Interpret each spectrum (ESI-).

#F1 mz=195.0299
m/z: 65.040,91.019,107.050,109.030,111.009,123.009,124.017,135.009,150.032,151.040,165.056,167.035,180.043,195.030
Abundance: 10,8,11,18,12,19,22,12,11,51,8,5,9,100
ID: Composition C9H7O5-; not identified further. Estimated probability 1.00. Collision energy 27.5.
Peaks: m/z 195.030 C9H7O5- precursor; m/z 167.035 C8H7O4- (loss of CO); m/z 151.040 C8H7O3- (loss of CO2); m/z 150.032 C8H6O3-•; m/z 124.017 C6H4O3-•; m/z 111.009 C5H3O3- (loss of C4H4O2); m/z 109.030 C6H5O2- (loss of C3H2O3); m/z 107.050 C7H7O- (loss of C2O4); m/z 65.040 C5H5- (loss of C4H2O5)

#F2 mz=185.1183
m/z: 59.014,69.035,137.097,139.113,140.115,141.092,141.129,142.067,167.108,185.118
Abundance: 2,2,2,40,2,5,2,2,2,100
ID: Level 3: related to the [M-H]- ion of 4-hydroxycyclohexanecarboxylic acid, O=C(O)C1CCC(O)CC1, with +C3H6 (+42.0470 Da). 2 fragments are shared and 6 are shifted. Formula C10H18O3, [M-H]-. The scaffold is a hypothesis. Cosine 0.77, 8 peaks. Collision energy 27.5.
Peaks: m/z 185.118 C10H17O3- precursor; m/z 167.108 C10H15O2- (loss of H2O); m/z 141.129 C9H17O- (loss of CO2); m/z 139.113 C9H15O- (loss of CH2O2); m/z 137.097 C9H13O- (loss of CH4O2); m/z 69.035 C4H5O- (loss of C6H12O2); m/z 59.014 C2H3O2- (loss of C8H14O)

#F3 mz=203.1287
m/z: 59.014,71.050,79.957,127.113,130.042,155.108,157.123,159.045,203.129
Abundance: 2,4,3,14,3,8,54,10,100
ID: Composition C10H19O4-; not identified further. Estimated probability 1.00. Collision energy 27.5.
Peaks: m/z 203.129 C10H19O4- precursor; m/z 157.123 C9H17O2- (loss of CH2O2); m/z 155.108 C9H15O2- (loss of CH4O2); m/z 127.113 C8H15O- (loss of C2H4O3); m/z 71.050 C4H7O- (loss of C6H12O3); m/z 59.014 C2H3O2- (loss of C8H16O2)

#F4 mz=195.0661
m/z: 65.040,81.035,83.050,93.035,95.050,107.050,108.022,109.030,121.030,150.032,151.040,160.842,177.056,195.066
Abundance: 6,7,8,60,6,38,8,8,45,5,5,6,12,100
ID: Composition C10H11O4-; not identified further. Estimated probability 1.00. Collision energy 27.5.
Peaks: m/z 195.066 C10H11O4- precursor; m/z 177.056 C10H9O3- (loss of H2O); m/z 151.040 C8H7O3- (loss of C2H4O); m/z 121.030 C7H5O2- (loss of C3H6O2); m/z 109.030 C6H5O2- (loss of C4H6O2); m/z 108.022 C6H4O2-•; m/z 107.050 C7H7O- (loss of C3H4O3); m/z 95.050 C6H7O- (loss of C4H4O3); m/z 93.035 C6H5O- (loss of C4H6O3); m/z 83.050 C5H7O- (loss of C5H4O3); m/z 81.035 C5H5O- (loss of C5H6O3); m/z 65.040 C5H5- (loss of C5H6O4)

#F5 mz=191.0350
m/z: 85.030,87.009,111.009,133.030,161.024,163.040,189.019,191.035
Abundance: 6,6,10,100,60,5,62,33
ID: Likely formula C10H8O4 ([M-H]-, ion C10H7O4-). Estimated probability 0.99. Collision energy 27.5.
Peaks: m/z 191.035 C10H7O4- precursor; m/z 163.040 C9H7O3- (loss of CO); m/z 161.024 C9H5O3- (loss of CH2O); m/z 133.030 C8H5O2- (loss of C2H2O2); m/z 111.009 C5H3O3- (loss of C5H4O); m/z 87.009 C3H3O3- (loss of C7H4O)
Possible structures for C10H8O4 [M-H]- (probability): 2-hydroxy-1-(4-hydroxy-1-benzofuran-5-yl)ethanone, O=C(CO)c1ccc2occc2c1O 0.16; 6-hydroxy-3-(hydroxymethyl)chromen-4-one, O=c1c(CO)coc2ccc(O)cc12 0.10; furo[2,3-f][1,3]benzodioxol-7-ylmethanol, OCc1coc2cc3c(cc12)OCO3 0.08; 7-hydroxy-8-(hydroxymethyl)chromen-4-one, O=c1ccoc2c(CO)c(O)ccc12 0.06; other 0.60

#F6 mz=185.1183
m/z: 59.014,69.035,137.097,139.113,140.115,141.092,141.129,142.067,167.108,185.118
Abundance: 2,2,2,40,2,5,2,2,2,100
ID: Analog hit: 4-hydroxycyclohexanecarboxylic acid | O=C(O)C1CCC(O)CC1 | [M-H]- | delta +42.0470 | +C3H6. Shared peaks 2, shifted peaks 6. So [M-H]- of C10H18O3. The scaffold is a hypothesis. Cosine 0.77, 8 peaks. Collision energy 27.5.
Peaks: m/z 185.118 C10H17O3- precursor; m/z 167.108 C10H15O2- (loss of H2O); m/z 141.129 C9H17O- (loss of CO2); m/z 139.113 C9H15O- (loss of CH2O2); m/z 137.097 C9H13O- (loss of CH4O2); m/z 69.035 C4H5O- (loss of C6H12O2); m/z 59.014 C2H3O2- (loss of C8H14O)

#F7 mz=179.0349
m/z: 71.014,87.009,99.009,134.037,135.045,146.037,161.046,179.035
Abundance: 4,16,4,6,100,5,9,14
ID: Composition C9H7O4-; not identified further. Likely class: Cinnamic acids and derivatives. Estimated probability 1.00. Collision energy 27.5.
Peaks: m/z 179.035 C9H7O4- precursor; m/z 135.045 C8H7O2- (loss of CO2); m/z 99.009 C4H3O3- (loss of C5H4O); m/z 87.009 C3H3O3- (loss of C6H4O); m/z 71.014 C3H3O2- (loss of C6H4O2)

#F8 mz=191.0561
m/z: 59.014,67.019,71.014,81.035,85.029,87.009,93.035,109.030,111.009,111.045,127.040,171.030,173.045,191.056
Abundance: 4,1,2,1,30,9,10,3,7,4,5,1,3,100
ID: [M-H]- of Quinic acid (C7H12O6); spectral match. C1(O)CC(O)(C(=O)O)CC(O)C1O. Collision energy 27.5.
Peaks: m/z 191.056 C7H11O6- precursor; m/z 173.045 C7H9O5- (loss of H2O); m/z 127.040 C6H7O3- (loss of CH2O2 + H2O); m/z 111.045 C6H7O2- (loss of CH4O4); m/z 109.030 C6H5O2- (loss of CH6O4); m/z 93.035 C6H5O- (loss of CH6O5); m/z 87.009 C3H3O3- (loss of C4H8O3); m/z 85.029 C4H5O2- (loss of C3H6O4); m/z 81.035 C5H5O- (loss of C2H6O5); m/z 71.014 C3H3O2- (loss of C4H8O4); m/z 67.019 C4H3O- (loss of C3H8O5); m/z 59.014 C2H3O2- acetate or sugar cross-ring ion

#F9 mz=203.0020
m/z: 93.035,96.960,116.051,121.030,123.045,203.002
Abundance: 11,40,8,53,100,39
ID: Likely formula C7H8O5S ([M-H]-, ion C7H7O5S-). Estimated probability 0.96. Collision energy 27.5.
Peaks: m/z 203.002 C7H7O5S- precursor; m/z 123.045 C7H7O2- (loss of SO3); m/z 121.030 C7H5O2- (loss of H2O3S); m/z 96.960 HO4S- (loss of C7H6O); m/z 93.035 C6H5O- (loss of CH2O4S)
Possible structures for C7H8O5S [M-H]- (probability): [3-(hydroxymethyl)phenyl] hydrogen sulfate, O=S(=O)(O)Oc1cccc(CO)c1 (in silico) 0.09; O=S(=O)(O)Oc1ccccc1CO (in silico) 0.08; other 0.83

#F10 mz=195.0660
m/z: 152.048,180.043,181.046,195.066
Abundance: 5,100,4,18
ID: Likely formula C10H12O4 ([M-H]-, ion C10H11O4-). Estimated probability 0.98. Collision energy 27.5.
Peaks: m/z 195.066 C10H11O4- precursor; m/z 180.043 C9H8O4-•
Possible structures for C10H12O4 [M-H]- (probability): 2,4'-dihydroxy-3'-methoxypropiophenone, COc1cc(C(=O)C(C)O)ccc1O 0.34; beta-Hydroxypropiovanillone, COc1cc(C(=O)CCO)ccc1O 0.03; other 0.63

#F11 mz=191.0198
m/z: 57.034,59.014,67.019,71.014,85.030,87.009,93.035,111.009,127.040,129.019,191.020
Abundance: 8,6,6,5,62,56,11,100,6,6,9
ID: [M-H]- of Citric acid (C6H8O7); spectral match. O=C(O)CC(O)(CC(=O)O)C(=O)O. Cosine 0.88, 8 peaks. Collision energy 27.5.
Peaks: m/z 191.020 C6H7O7- precursor; m/z 129.019 C5H5O4- (loss of CH2O3); m/z 111.009 C5H3O3- (loss of CH4O4); m/z 87.009 C3H3O3- (loss of C3H4O4); m/z 85.030 C4H5O2- (loss of C2H2O5); m/z 67.019 C4H3O- (loss of C2H4O6); m/z 59.014 C2H3O2- acetate or sugar cross-ring ion; m/z 57.034 C3H5O- (loss of C3H2O6)

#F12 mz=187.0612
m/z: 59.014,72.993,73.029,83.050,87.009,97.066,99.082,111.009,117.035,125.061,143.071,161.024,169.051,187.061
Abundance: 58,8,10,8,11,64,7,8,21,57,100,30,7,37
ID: Likely formula C8H12O5 ([M-H]-, ion C8H11O5-). Estimated probability 0.92. Collision energy 27.5.
Peaks: m/z 187.061 C8H11O5- precursor; m/z 169.051 C8H9O4- (loss of H2O); m/z 143.071 C7H11O3- (loss of CO2); m/z 125.061 C7H9O2- (loss of CH2O3); m/z 111.009 C5H3O3- (loss of C3H8O2); m/z 99.082 C6H11O- (loss of C2O4); m/z 97.066 C6H9O- (loss of C2H2O4); m/z 87.009 C3H3O3- (loss of C5H8O2); m/z 83.050 C5H7O- (loss of C3H4O4); m/z 73.029 C3H5O2- (loss of C5H6O3); m/z 72.993 C2HO3- (loss of C6H10O2); m/z 59.014 C2H3O2- (loss of C6H8O3)

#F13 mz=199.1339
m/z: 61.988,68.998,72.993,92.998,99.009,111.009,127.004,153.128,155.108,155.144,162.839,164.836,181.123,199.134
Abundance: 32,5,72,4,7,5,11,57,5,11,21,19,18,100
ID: Composition C11H19O3-; not identified further. Estimated probability 1.00. Collision energy 27.5.
Peaks: m/z 199.134 C11H19O3- precursor; m/z 181.123 C11H17O2- (loss of H2O); m/z 155.144 C10H19O- (loss of CO2); m/z 155.108 C9H15O2- (loss of C2H4O); m/z 153.128 C10H17O- (loss of CH2O2); m/z 99.009 C4H3O3- (loss of C7H16); m/z 72.993 C2HO3- (loss of C9H18); m/z 68.998 C3HO2- (loss of C8H18O)

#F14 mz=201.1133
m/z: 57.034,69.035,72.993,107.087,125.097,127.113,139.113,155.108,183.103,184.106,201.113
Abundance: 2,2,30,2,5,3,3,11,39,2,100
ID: Composition C10H17O4-; not identified further. Estimated probability 1.00. Collision energy 27.5.
Peaks: m/z 201.113 C10H17O4- precursor; m/z 183.103 C10H15O3- (loss of H2O); m/z 155.108 C9H15O2- (loss of CH2O2); m/z 139.113 C9H15O- (loss of CH2O3); m/z 127.113 C8H15O- (loss of C2H2O3); m/z 125.097 C8H13O- (loss of C2H4O3); m/z 107.087 C8H11- (loss of C2H6O4); m/z 72.993 C2HO3- (loss of C8H16O); m/z 69.035 C4H5O- (loss of C6H12O3); m/z 57.034 C3H5O- (loss of C7H12O3)

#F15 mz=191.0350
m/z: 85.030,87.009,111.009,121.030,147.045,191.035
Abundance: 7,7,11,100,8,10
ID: Likely formula C10H8O4 ([M-H]-, ion C10H7O4-). Estimated probability 0.96. Collision energy 27.5.
Peaks: m/z 191.035 C10H7O4- precursor; m/z 147.045 C9H7O2- (loss of CO2); m/z 121.030 C7H5O2- (loss of C3H2O2); m/z 111.009 C5H3O3- (loss of C5H4O); m/z 87.009 C3H3O3- (loss of C7H4O)

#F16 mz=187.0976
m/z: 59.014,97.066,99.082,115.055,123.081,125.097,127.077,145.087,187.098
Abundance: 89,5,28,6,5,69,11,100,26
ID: Composition C9H15O4-; not identified further. Estimated probability 1.00. Collision energy 27.5.
Peaks: m/z 187.098 C9H15O4- precursor; m/z 145.087 C7H13O3- (loss of C2H2O); m/z 127.077 C7H11O2- (loss of C2H4O2); m/z 125.097 C8H13O- (loss of CH2O3); m/z 123.081 C8H11O- (loss of CH2O2 + H2O); m/z 115.055 C9H7- (loss of H8O4); m/z 99.082 C6H11O- (loss of C3H4O3); m/z 97.066 C6H9O- (loss of C3H6O3); m/z 59.014 C2H3O2- (loss of C7H12O2)

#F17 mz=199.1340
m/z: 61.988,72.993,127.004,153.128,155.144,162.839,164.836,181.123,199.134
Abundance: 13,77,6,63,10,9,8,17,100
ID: Composition C11H19O3-; not identified further. Estimated probability 1.00. Collision energy 27.5.
Peaks: m/z 199.134 C11H19O3- precursor; m/z 181.123 C11H17O2- (loss of H2O); m/z 155.144 C10H19O- (loss of CO2); m/z 153.128 C10H17O- (loss of CH2O2); m/z 72.993 C2HO3- (loss of C9H18)

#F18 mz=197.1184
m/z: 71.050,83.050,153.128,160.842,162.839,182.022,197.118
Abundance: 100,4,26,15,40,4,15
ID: Composition C11H17O3-; not identified further. Estimated probability 1.00. Collision energy 27.5.
Peaks: m/z 197.118 C11H17O3- precursor; m/z 153.128 C10H17O- (loss of CO2); m/z 83.050 C5H7O- (loss of C6H10O2); m/z 71.050 C4H7O- (loss of C7H10O2)

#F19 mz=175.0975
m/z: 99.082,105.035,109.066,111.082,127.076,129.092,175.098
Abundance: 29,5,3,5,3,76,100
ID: Composition C8H15O4-; not identified further. Estimated probability 1.00. Collision energy 27.5.
Peaks: m/z 175.098 C8H15O4- precursor; m/z 129.092 C7H13O2- (loss of CH2O2); m/z 127.076 C7H11O2- (loss of CH4O2); m/z 111.082 C7H11O- (loss of CH2O2 + H2O); m/z 109.066 C7H9O- (loss of CH6O3); m/z 105.035 C7H5O- (loss of CH10O3); m/z 99.082 C6H11O- (loss of C2H4O3)

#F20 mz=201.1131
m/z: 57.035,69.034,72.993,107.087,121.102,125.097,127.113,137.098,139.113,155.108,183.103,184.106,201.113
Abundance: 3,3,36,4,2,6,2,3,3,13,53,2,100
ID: Composition C10H17O4-; not identified further. Estimated probability 1.00. Collision energy 27.5.
Peaks: m/z 201.113 C10H17O4- precursor; m/z 183.103 C10H15O3- (loss of H2O); m/z 155.108 C9H15O2- (loss of CH2O2); m/z 139.113 C9H15O- (loss of CH2O3); m/z 137.098 C9H13O- (loss of CH2O2 + H2O); m/z 127.113 C8H15O- (loss of C2H2O3); m/z 125.097 C8H13O- (loss of C2H4O3); m/z 121.102 C9H13- (loss of CH4O4); m/z 107.087 C8H11- (loss of C2H6O4); m/z 72.993 C2HO3- (loss of C8H16O); m/z 69.034 C4H5O- (loss of C6H12O3); m/z 57.035 C3H5O- (loss of C7H12O3)

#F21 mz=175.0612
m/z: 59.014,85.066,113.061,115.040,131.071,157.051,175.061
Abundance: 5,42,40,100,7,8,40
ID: Neutral formula C7H12O5 ([M-H]-); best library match 2-Isopropylmalic acid, SMILES CC(C)C(O)(CC(=O)O)C(=O)O. Belongs to Lipids and lipid-like molecules / Fatty Acyls. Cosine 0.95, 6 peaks. Collision energy 27.5.
Peaks: m/z 175.061 C7H11O5- precursor; m/z 157.051 C7H9O4- (loss of H2O); m/z 131.071 C6H11O3- (loss of CO2); m/z 115.040 C5H7O3- (*C(O)(C(=O)O)C(C)C); m/z 113.061 C6H9O2- (loss of CH2O3); m/z 85.066 C5H9O- (loss of C2H2O4); m/z 59.014 C2H3O2- acetate or sugar cross-ring ion

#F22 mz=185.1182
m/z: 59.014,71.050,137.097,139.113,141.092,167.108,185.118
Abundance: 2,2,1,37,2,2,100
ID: Composition C10H17O3-; not identified further. Estimated probability 1.00. Collision energy 27.5.
Peaks: m/z 185.118 C10H17O3- precursor; m/z 167.108 C10H15O2- (loss of H2O); m/z 141.092 C8H13O2- (loss of C2H4O); m/z 139.113 C9H15O- (loss of CH2O2); m/z 137.097 C9H13O- (loss of CH4O2); m/z 71.050 C4H7O- (loss of C6H10O2); m/z 59.014 C2H3O2- (loss of C8H14O)

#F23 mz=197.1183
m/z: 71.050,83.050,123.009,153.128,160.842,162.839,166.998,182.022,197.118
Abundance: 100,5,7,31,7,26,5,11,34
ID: Composition C11H17O3-; not identified further. Estimated probability 1.00. Collision energy 27.5.
Peaks: m/z 197.118 C11H17O3- precursor; m/z 153.128 C10H17O- (loss of CO2); m/z 83.050 C5H7O- (loss of C6H10O2); m/z 71.050 C4H7O- (loss of C7H10O2)

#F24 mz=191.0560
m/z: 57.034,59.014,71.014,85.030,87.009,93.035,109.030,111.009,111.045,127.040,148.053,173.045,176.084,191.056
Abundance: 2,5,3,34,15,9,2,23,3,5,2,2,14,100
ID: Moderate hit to Quinic acid, O=C(O)C1(O)CC(O)C(O)C(O)C1; C7H12O6 as [M-H]-. The formula is firmer than the structure. Class: Organic oxygen compounds > Organooxygen compounds. Collision energy 27.5.
Peaks: m/z 191.056 C7H11O6- precursor; m/z 173.045 C7H9O5- (loss of H2O); m/z 127.040 C6H7O3- (loss of CH2O2 + H2O); m/z 111.045 C6H7O2- (loss of CH4O4); m/z 109.030 C6H5O2- (loss of CH6O4); m/z 93.035 C6H5O- (loss of CH6O5); m/z 87.009 C3H3O3- (loss of C4H8O3); m/z 85.030 C4H5O2- (loss of C3H6O4); m/z 71.014 C3H3O2- (loss of C4H8O4); m/z 59.014 C2H3O2- (loss of C5H8O4); m/z 57.034 C3H5O- (loss of C4H6O5)

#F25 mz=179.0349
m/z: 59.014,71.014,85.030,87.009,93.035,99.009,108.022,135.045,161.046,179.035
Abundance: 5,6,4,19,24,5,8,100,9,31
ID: Composition C9H7O4-; not identified further. Likely class: Cinnamic acids and derivatives. Estimated probability 1.00. Collision energy 27.5.
Peaks: m/z 179.035 C9H7O4- precursor; m/z 135.045 C8H7O2- (loss of CO2); m/z 99.009 C4H3O3- (loss of C5H4O); m/z 93.035 C6H5O- (loss of C3H2O3); m/z 87.009 C3H3O3- (loss of C6H4O); m/z 71.014 C3H3O2- (loss of C6H4O2); m/z 59.014 C2H3O2- (loss of C7H4O2)

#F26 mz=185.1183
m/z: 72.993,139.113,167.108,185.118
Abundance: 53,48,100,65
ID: Composition C10H17O3-; not identified further. Estimated probability 1.00. Collision energy 27.5.
Peaks: m/z 185.118 C10H17O3- precursor; m/z 167.108 C10H15O2- (loss of H2O); m/z 139.113 C9H15O- (loss of CH2O2); m/z 72.993 C2HO3- (loss of C8H16)

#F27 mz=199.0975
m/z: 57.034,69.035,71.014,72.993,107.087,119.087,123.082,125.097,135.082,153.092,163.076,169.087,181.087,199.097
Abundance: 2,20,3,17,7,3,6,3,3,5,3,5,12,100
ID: Composition C10H15O4-; not identified further. Estimated probability 1.00. Collision energy 27.5.
Peaks: m/z 199.097 C10H15O4- precursor; m/z 181.087 C10H13O3- (loss of H2O); m/z 169.087 C9H13O3- (loss of CH2O); m/z 163.076 C10H11O2- (loss of 2 H2O); m/z 153.092 C9H13O2- (loss of CH2O2); m/z 135.082 C9H11O- (loss of CH2O2 + H2O); m/z 125.097 C8H13O- (loss of C2H2O3); m/z 123.082 C8H11O- (loss of C2H4O3); m/z 119.087 C9H11- (loss of CH4O4); m/z 107.087 C8H11- (loss of C2H4O4); m/z 72.993 C2HO3- (loss of C8H14O); m/z 71.014 C3H3O2- (loss of C7H12O2); m/z 69.035 C4H5O- (loss of C6H10O3); m/z 57.034 C3H5O- (loss of C7H10O3)

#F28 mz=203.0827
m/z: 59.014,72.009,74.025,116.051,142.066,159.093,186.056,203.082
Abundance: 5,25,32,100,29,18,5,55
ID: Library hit: Tryptophan; C11H12N2O2; [M-H]-; C(c1c[nH]c2ccccc12)C(N)C(=O)O. Class: Organoheterocyclic compounds / Indoles and derivatives. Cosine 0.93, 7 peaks. Collision energy 27.5.
Peaks: m/z 203.082 C11H11N2O2- precursor; m/z 186.056 C11H8NO2- (loss of NH3); m/z 159.093 C10H11N2- (loss of CO2); m/z 142.066 C10H8N- (loss of CH3NO2); m/z 116.051 C8H6N- (*c1c[nH]c2ccccc12); m/z 74.025 C2H4NO2- glycinate; m/z 72.009 C2H2NO2- (loss of C9H9N)

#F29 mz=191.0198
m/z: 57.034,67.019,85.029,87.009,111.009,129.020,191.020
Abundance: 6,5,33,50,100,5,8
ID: Neutral formula C6H8O7 ([M-H]-); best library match Citric acid, SMILES O=C(O)CC(O)(CC(=O)O)C(=O)O. Collision energy 27.5.
Peaks: m/z 191.020 C6H7O7- precursor; m/z 129.020 C5H5O4- (loss of CH2O3); m/z 111.009 C5H3O3- (loss of CH4O4); m/z 87.009 C3H3O3- (loss of C3H4O4); m/z 85.029 C4H5O2- (loss of C2H2O5); m/z 67.019 C4H3O- (loss of C2H4O6); m/z 57.034 C3H5O- (loss of C3H2O6)

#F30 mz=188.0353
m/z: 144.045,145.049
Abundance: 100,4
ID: Likely formula C10H7NO3 ([M-H]-, ion C10H6NO3-). Estimated probability 0.99. Collision energy 27.5.
Peaks: m/z 144.045 C9H6NO- (loss of CO2)
Possible structures for C10H7NO3 [M-H]- (probability): Kynurenic acid, O=C(O)c1cc(=O)c2ccccc2[nH]1 0.36; 4-oxo-1H-quinoline-3-carboxylic acid, O=C(O)c1cnc2ccccc2c1O 0.04; other 0.60

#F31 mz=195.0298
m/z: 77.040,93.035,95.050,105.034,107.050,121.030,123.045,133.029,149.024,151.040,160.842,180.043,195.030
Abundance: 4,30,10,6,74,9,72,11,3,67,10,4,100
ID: Likely formula C9H8O5 ([M-H]-, ion C9H7O5-). Estimated probability 0.86. Collision energy 27.5.
Peaks: m/z 195.030 C9H7O5- precursor; m/z 151.040 C8H7O3- (loss of CO2); m/z 149.024 C8H5O3- (loss of CH2O2); m/z 133.029 C8H5O2- (loss of CH2O3); m/z 123.045 C7H7O2- (loss of C2O3); m/z 121.030 C7H5O2- (loss of C2H2O3); m/z 107.050 C7H7O- (loss of C2O4); m/z 105.034 C7H5O- (loss of C2H2O4); m/z 95.050 C6H7O- (loss of C3O4); m/z 93.035 C6H5O- (loss of C3H2O4); m/z 77.040 C6H5- (loss of C3H2O5)

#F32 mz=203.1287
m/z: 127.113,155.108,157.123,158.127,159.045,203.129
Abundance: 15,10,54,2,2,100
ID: Composition C10H19O4-; not identified further. Estimated probability 1.00. Collision energy 27.5.
Peaks: m/z 203.129 C10H19O4- precursor; m/z 157.123 C9H17O2- (loss of CH2O2); m/z 155.108 C9H15O2- (loss of CH4O2); m/z 127.113 C8H15O- (loss of C2H4O3)

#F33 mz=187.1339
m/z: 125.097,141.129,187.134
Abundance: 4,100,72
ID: Composition C10H19O3-; not identified further. Likely class: Fatty Acyls. Estimated probability 1.00. Collision energy 27.5.
Peaks: m/z 187.134 C10H19O3- precursor; m/z 141.129 C9H17O- (loss of CH2O2); m/z 125.097 C8H13O- (loss of C2H6O2)

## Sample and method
Source given for the study: Helianthus annuus
Mass spectrometer: Q Exactive
Study: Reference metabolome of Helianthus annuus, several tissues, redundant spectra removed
